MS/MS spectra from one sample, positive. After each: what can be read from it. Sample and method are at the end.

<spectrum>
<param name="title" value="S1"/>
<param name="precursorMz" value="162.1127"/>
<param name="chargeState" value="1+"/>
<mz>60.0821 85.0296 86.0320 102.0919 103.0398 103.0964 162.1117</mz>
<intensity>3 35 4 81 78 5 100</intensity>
<assignment>"" "" "" "C5H12NO+ loss of C2H4O2" "C4H7O3+ loss of C3H9N" "" "precursor"</assignment>
</spectrum>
Ion formula C7H16NO3+; adduct and structure open. Confidence 1.00. Elutes at 0.3 min.

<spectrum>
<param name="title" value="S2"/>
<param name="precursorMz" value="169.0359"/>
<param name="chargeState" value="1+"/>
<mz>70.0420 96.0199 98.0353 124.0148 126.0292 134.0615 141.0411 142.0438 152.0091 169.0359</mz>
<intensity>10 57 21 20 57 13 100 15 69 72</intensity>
<assignment>"" "C3H2N3O+ loss of C2H3NO2" "C3H4N3O+ loss of C2HNO2" "C4H2N3O2+ loss of CH3NO" "C4H4N3O2+ loss of HNCO" "" "C4H5N4O2+ loss of CO" "" "" "precursor"</assignment>
</spectrum>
C5H4N4O3, seen as [M+H]+. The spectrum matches Uric acid, O=c1[nH]c(=O)c2[nH]c(=O)[nH]c2[nH]1 (MSI level 2). No standard was run, so an isomer is possible. (Organoheterocyclic compounds / Imidazopyrimidines). Elutes at 0.3 min.

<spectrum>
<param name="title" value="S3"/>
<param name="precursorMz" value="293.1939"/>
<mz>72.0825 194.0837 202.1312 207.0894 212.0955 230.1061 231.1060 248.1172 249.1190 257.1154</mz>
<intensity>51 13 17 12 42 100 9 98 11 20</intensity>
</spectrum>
No confident match or formula. Elutes at 4.1 min.

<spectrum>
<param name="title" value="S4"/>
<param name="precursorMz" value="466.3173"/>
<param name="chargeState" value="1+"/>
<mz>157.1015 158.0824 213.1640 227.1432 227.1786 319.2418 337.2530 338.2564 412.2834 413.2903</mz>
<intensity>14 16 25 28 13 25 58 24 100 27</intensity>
<assignment>"C12H13+" "C7H12NO3+" "C16H21+" "C16H19O+" "" "C24H31+" "C24H33O+" "" "C23H40O6+•" "C23H41O6+ loss of C3H3N"</assignment>
</spectrum>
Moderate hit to glycocholic acid, CC(CCC(=O)NCC(=O)O)C1CCC2C3C(O)CC4CC(O)CCC4(C)C3CC(O)C12C; C26H43NO6 as [M+H]+. The formula is firmer than the structure. (Lipids and lipid-like molecules > Steroids and steroid derivatives). Elutes at 5.3 min.

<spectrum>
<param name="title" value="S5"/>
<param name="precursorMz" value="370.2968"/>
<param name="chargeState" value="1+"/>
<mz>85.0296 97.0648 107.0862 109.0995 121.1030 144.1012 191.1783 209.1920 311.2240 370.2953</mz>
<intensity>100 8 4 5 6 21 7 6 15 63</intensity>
<assignment>"C4H5O2+" "C6H9O+" "" "" "" "" "" "" "" "precursor"</assignment>
</spectrum>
Lipid: CAR 14:1 (C21H39NO4, [M+H]+). Double-bond position and branching are not determined. Elutes at 6.4 min.

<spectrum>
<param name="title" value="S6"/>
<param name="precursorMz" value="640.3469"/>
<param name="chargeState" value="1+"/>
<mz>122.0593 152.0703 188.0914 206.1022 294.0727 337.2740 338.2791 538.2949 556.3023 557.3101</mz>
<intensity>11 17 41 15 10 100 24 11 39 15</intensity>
<assignment>"C7H8NO+" "C8H10NO2+" "C8H14NO4+" "C8H16NO5+" "" "C21H37O3+" "" "C28H45NO7P+" "" "C25H50O11P+ loss of C4H5NO"</assignment>
</spectrum>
Ion C29H55NO12P+, likely [M+H]+ of C29H54NO12P; structure open. Class: Glycerophospholipids. Confidence 0.98. Elutes at 6.6 min.
Possible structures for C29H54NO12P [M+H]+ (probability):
  CCCCCC=CCC=CCCCCCCCC(=O)OCC(O)COP(=O)(O)OCCNCC1(O)OCC(O)C(O)C1O: 0.44
  CCCCCC=CCC=CCCCCCCCC(=O)OC(CO)COP(=O)(O)OCCNCC1(O)OCC(O)C(O)C1O: 0.27
  Hexosyl LPE 18:2, CCCCCC=CCC=CCCCCCCCC(=O)OC(CO)COP(=O)(O)OCCNC1OC(CO)C(O)C(O)C1O: 0.06
  other: 0.23

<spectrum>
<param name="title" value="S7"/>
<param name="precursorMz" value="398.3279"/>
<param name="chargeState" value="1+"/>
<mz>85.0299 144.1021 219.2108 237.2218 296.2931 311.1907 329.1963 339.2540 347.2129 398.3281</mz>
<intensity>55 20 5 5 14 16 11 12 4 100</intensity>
<assignment>"" "C7H14NO2+" "C16H27+" "C16H29O+" "" "" "" "C20H35O4+ loss of C3H9N" "" "precursor"</assignment>
</spectrum>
Level 3: CAR 16:1 | C23H43NO4 | [M+H]+. Elutes at 6.9 min.

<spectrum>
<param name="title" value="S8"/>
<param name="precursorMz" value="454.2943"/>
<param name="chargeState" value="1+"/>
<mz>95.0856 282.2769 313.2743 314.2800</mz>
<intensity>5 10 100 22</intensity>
<assignment>"C7H11+" "" "C19H37O3+" ""</assignment>
</spectrum>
Ion formula C21H45NO7P+; adduct and structure open. Class: Glycerophospholipids. Confidence 1.00. Elutes at 7.0 min.

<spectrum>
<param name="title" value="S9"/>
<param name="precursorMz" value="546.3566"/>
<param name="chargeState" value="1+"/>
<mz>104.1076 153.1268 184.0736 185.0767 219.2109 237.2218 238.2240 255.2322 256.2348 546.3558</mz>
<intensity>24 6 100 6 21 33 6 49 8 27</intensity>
<assignment>"C5H14NO+" "C10H17O+" "C5H15NO4P+" "" "C16H27+" "C16H29O+" "" "C16H31O2+" "" "precursor"</assignment>
</spectrum>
Fragments are those of a lysophosphatidylcholine. Mass fits LPC 20:3, C28H52NO7P, as [M+H]+. Elutes at 7.0 min.

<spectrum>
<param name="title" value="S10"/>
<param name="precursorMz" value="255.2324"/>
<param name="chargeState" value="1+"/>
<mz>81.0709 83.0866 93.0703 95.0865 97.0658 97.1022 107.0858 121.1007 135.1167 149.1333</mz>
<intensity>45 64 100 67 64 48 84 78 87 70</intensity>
<assignment>"C6H9+" "C6H11+" "C7H9+" "C7H11+" "C6H9O+" "C7H13+" "C8H11+" "C9H13+" "C10H15+" ""</assignment>
</spectrum>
Ion formula C16H31O2+; adduct and structure open. Class: Fatty Acyls. Confidence 1.00. Elutes at 7.1 min.

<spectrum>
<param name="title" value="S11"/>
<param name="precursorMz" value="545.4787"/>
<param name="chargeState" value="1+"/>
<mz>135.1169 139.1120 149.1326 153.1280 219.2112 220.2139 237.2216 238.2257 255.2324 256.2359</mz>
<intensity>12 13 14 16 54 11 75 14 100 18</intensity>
<assignment>"C10H15+" "C9H15O+" "C11H17+" "C10H17O+" "C16H27+" "" "C16H29O+" "" "C16H31O2+" ""</assignment>
</spectrum>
Ion formula C32H65O6+; adduct and structure open. Confidence 0.99. Elutes at 7.1 min.

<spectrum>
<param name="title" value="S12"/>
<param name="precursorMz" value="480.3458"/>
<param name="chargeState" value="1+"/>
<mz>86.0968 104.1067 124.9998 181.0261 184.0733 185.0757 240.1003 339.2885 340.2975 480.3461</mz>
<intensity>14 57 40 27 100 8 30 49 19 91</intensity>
<assignment>"C5H12N+" "C5H14NO+" "C2H6O4P+" "C5H10O5P+" "C5H15NO4P+" "" "C8H19NO5P+" "" "" "precursor"</assignment>
</spectrum>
Ion C24H51NO6P+, likely [M+H]+ of C24H50NO6P; structure open. Class: Glycerophospholipids. Confidence 0.97. Elutes at 7.2 min.

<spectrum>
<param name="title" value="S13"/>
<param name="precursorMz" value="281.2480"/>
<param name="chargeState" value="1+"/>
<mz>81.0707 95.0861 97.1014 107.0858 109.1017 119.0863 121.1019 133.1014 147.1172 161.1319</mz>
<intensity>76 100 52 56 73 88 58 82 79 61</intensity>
<assignment>"C6H9+" "C7H11+" "C7H13+" "C8H11+" "C8H13+" "C9H11+" "C9H13+" "C10H13+" "C11H15+" ""</assignment>
</spectrum>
Ion formula C18H33O2+; adduct and structure open. Confidence 1.00. Elutes at 7.2 min.

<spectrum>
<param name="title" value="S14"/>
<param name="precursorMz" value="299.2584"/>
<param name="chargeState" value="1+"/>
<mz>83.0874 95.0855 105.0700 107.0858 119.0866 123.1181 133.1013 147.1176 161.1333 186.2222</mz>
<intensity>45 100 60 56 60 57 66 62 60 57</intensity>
<assignment>"" "C7H11+" "C8H9+" "C8H11+" "C9H11+" "C9H15+" "C10H13+" "C11H15+" "C12H17+" ""</assignment>
</spectrum>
Ion formula C18H35O3+; adduct and structure open. Confidence 0.98. Elutes at 7.3 min.

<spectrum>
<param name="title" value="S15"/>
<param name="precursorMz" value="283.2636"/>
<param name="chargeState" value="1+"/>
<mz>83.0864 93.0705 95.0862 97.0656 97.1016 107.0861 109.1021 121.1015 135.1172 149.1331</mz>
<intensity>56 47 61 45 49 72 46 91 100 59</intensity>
<assignment>"C6H11+" "C7H9+" "C7H11+" "C6H9O+" "C7H13+" "C8H11+" "C8H13+" "C9H13+" "C10H15+" "C11H17+"</assignment>
</spectrum>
Ion formula C18H35O2+; adduct and structure open. Class: Fatty Acyls. Confidence 1.00. Elutes at 7.7 min.

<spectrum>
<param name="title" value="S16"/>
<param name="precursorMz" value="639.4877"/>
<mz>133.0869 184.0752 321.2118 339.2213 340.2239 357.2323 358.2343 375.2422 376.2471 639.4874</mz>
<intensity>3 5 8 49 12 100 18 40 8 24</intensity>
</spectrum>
Unknown. Elutes at 7.7 min.

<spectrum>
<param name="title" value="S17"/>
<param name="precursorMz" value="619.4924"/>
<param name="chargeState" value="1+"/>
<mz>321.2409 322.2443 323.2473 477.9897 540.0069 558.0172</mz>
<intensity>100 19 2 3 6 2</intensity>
<assignment>"C18H34NaO3+" "" "" "" "" ""</assignment>
</spectrum>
Ion formula C36H68NaO6+; adduct and structure open. Confidence 0.90. Elutes at 7.9 min.

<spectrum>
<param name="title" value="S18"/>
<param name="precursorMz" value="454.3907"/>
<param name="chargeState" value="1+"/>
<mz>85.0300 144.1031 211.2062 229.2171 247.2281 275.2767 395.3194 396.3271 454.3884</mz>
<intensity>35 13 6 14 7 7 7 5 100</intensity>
<assignment>"" "C7H14NO2+" "C14H27O+" "C14H29O2+" "C14H31O3+" "" "" "" "precursor"</assignment>
</spectrum>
Lipid: CAR 20:1 (C27H51NO4, [M+H]+). Double-bond position and branching are not determined. Elutes at 8.2 min.

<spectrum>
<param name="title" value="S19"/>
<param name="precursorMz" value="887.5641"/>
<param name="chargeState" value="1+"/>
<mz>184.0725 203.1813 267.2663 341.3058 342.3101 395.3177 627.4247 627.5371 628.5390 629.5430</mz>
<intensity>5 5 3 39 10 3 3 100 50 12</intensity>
<assignment>"" "" "" "C21H41O3+" "" "" "" "C41H71O4+" "" ""</assignment>
</spectrum>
Ion C47H84O13P+, likely [M+H]+ of C47H83O13P; structure open. Confidence 0.99. Elutes at 8.4 min.

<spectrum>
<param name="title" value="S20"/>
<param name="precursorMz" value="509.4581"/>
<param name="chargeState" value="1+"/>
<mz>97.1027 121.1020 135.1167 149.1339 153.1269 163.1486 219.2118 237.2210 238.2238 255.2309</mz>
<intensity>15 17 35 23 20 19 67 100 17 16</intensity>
<assignment>"" "C9H13+" "C10H15+" "" "C10H17O+" "C12H19+" "C16H27+" "C16H29O+" "" ""</assignment>
</spectrum>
Ion formula C32H61O4+; adduct and structure open. Class: Fatty Acyls. Confidence 1.00. Elutes at 8.4 min.

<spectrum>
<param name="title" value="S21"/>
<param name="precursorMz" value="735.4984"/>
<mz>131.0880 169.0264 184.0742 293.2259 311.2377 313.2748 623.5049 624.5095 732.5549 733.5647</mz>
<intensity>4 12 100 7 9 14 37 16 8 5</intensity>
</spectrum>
Not annotated. Elutes at 8.7 min.

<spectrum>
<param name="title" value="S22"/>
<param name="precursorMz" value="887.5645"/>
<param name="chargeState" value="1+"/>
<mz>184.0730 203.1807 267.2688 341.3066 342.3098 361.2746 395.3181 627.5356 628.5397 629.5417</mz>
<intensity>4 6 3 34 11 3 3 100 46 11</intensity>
<assignment>"" "C15H23+" "" "C21H41O3+" "" "" "" "C41H71O4+" "" ""</assignment>
</spectrum>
Ion C47H84O13P+, likely [M+H]+ of C47H83O13P; structure open. Class: Glycerophospholipids. Confidence 0.99. Elutes at 8.8 min.

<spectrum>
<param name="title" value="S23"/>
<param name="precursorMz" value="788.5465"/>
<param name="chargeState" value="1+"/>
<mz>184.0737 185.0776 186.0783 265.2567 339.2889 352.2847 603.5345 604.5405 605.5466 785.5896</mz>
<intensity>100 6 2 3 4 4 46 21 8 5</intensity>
<assignment>"" "" "" "" "C21H39O3+" "" "C39H71O4+" "" "" ""</assignment>
</spectrum>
PS 36:2, C42H78NO10P, [M+H]+; phosphatidylserine by its class-specific fragments. Elutes at 9.0 min.

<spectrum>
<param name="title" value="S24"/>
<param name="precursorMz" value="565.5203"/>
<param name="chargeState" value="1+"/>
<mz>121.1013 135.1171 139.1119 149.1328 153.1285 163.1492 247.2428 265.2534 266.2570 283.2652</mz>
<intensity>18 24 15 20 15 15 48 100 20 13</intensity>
<assignment>"C9H13+" "C10H15+" "C9H15O+" "C11H17+" "C10H17O+" "C12H19+" "C18H31+" "C18H33O+" "" ""</assignment>
</spectrum>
Ion formula C36H69O4+; adduct and structure open. Class: Fatty Acyls. Confidence 1.00. Elutes at 9.0 min.

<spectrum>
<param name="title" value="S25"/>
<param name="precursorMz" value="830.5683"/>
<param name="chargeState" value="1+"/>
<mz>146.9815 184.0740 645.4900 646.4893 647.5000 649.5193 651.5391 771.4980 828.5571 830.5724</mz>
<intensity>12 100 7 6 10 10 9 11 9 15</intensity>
<assignment>"C2H5NaO4P+" "" "C43H65O4+" "" "" "" "C43H71O4+" "C43H73NaO8P+ loss of C3H9N" "" "precursor"</assignment>
</spectrum>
Ion formula C46H82NNaO8P+; adduct and structure open. Class: Glycerophospholipids. Confidence 0.94. Elutes at 9.1 min.

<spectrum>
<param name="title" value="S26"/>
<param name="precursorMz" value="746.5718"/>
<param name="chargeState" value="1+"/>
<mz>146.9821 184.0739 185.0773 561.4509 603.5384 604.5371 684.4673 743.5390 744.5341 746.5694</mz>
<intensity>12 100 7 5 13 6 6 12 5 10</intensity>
<assignment>"" "C5H15NO4P+" "" "" "C39H71O4+" "" "" "" "" "precursor"</assignment>
</spectrum>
Ion C41H81NO8P+, likely [M+H]+ of C41H80NO8P; structure open. Class: Glycerophospholipids. Confidence 0.98. Elutes at 9.1 min.

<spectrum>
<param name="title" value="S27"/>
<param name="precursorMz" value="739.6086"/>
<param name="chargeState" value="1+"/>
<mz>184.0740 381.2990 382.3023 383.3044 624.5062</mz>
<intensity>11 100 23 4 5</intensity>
<assignment>"C9H12O4+•" "C21H42NaO4+" "" "" ""</assignment>
</spectrum>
Ion formula C42H84NaO8+; adduct and structure open. Confidence 0.96. Elutes at 9.1 min.

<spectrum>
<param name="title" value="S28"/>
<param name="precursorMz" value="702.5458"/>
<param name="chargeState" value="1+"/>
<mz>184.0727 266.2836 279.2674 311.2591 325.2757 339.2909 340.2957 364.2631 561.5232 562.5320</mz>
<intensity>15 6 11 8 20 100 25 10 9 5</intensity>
<assignment>"C9H12O4+•" "" "" "C19H35O3+" "C20H37O3+" "C21H39O3+" "" "" "C37H69O3+" "C33H73NO3P+"</assignment>
</spectrum>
Ion formula C39H77NO7P+; adduct and structure open. Class: Glycerophospholipids. Confidence 1.00. Elutes at 9.2 min.

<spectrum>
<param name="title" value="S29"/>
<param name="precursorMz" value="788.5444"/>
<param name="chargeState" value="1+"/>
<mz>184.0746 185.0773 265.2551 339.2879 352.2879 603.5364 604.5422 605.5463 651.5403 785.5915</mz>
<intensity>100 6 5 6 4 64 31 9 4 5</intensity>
<assignment>"" "" "" "" "" "C39H71O4+" "" "" "" ""</assignment>
</spectrum>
Fragments are those of a phosphatidylserine. Mass fits PS 36:2, C42H78NO10P, as [M+H]+. Sum composition; the individual chains are not resolved. Elutes at 9.5 min.

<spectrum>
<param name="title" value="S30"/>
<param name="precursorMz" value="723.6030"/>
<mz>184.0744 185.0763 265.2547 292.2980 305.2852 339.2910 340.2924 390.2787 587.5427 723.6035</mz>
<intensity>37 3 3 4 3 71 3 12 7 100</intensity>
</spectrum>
Unassigned. Elutes at 9.6 min.

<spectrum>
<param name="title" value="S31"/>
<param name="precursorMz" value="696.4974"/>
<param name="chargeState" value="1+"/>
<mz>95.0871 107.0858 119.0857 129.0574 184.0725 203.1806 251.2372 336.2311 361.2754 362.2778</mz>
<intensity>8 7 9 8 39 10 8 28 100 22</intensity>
<assignment>"" "C8H11+" "C9H11+" "" "C9H12O4+•" "C15H23+" "C17H31O+" "C16H35NO4P+" "C23H37O3+" ""</assignment>
</spectrum>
Ion formula C39H71NO7P+; adduct and structure open. Class: Glycerophospholipids. Confidence 0.96. Elutes at 10.5 min.

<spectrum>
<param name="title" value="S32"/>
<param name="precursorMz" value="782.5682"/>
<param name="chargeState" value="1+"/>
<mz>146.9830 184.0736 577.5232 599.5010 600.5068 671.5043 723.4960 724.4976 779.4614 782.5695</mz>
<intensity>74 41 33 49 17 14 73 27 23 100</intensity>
<assignment>"C2H5NaO4P+" "" "" "C37H68NaO4+" "" "C38H72O7P+" "C39H73NaO8P+ loss of C3H9N" "" "" "precursor"</assignment>
</spectrum>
Lipid PC 34:1 (C42H82NO8P, [M+Na]+); chains and positions are not fixed. Confidence 0.92. Elutes at 10.8 min.

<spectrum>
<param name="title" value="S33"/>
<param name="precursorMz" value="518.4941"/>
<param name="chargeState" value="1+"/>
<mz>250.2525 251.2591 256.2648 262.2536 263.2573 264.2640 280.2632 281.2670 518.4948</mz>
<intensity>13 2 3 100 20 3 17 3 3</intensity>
<assignment>"C17H32N+" "" "" "C18H32N+" "" "" "C18H34NO+" "" "precursor"</assignment>
</spectrum>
Ion C34H64NO2+, likely [M+H-H2O]+ of C34H65NO3; structure open. Class: Sphingolipids. Confidence 0.99. Elutes at 10.9 min.

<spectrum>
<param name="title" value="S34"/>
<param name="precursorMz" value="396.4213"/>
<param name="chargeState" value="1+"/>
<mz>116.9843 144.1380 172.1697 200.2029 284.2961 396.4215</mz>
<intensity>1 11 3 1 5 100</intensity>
<assignment>"" "C8H18NO+" "C10H22NO+" "" "C18H38NO+" "precursor"</assignment>
</spectrum>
Ion formula C26H54NO+; adduct and structure open. Confidence 0.98. Elutes at 10.9 min.

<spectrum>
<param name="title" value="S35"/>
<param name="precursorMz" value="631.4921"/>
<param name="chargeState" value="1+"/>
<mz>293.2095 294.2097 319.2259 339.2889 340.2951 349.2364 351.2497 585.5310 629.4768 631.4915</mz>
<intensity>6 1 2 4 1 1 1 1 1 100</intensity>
<assignment>"C16H30NaO3+" "" "C18H32NaO3+" "" "" "C19H34NaO4+" "" "" "" "precursor"</assignment>
</spectrum>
Best ion formula, uncertain: C37H68NaO6+. Elutes at 11.0 min.

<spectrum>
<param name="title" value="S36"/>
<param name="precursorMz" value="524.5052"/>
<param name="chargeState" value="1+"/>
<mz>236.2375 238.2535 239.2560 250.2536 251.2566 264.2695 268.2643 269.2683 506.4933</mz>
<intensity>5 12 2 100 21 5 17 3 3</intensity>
<assignment>"C16H30N+" "C16H32N+" "" "C17H32N+" "" "C18H34N+" "C17H34NO+" "" ""</assignment>
</spectrum>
Ion C33H66NO3+, likely [M+H]+ of C33H65NO3; structure open. Class: Sphingolipids. Confidence 1.00. Elutes at 11.1 min.

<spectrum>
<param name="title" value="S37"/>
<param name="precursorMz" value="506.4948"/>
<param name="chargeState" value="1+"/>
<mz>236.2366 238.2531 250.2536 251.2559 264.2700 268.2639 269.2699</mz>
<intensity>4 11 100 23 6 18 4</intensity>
<assignment>"" "C16H32N+" "C17H32N+" "" "C18H34N+" "C17H34NO+" ""</assignment>
</spectrum>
Ion C33H64NO2+, likely [M+H-H2O]+ of C33H65NO3; structure open. Class: Sphingolipids. Confidence 1.00. Elutes at 11.1 min.

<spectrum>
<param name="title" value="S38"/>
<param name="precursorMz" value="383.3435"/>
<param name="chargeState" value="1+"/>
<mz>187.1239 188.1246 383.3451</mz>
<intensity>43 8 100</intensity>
<assignment>"C12H15N2+" "" "precursor"</assignment>
</spectrum>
Ion formula C26H43N2+; adduct and structure open. Confidence 1.00. Elutes at 11.2 min.

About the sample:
Source given for the study: food metagenome
Acquired on: maXis
Study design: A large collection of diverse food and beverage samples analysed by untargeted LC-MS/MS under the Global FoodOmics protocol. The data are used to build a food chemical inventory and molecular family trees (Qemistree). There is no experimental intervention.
Run details: method: dilution 5x; material: beef 10
Dataset: GFOP - subsets - Qemistree
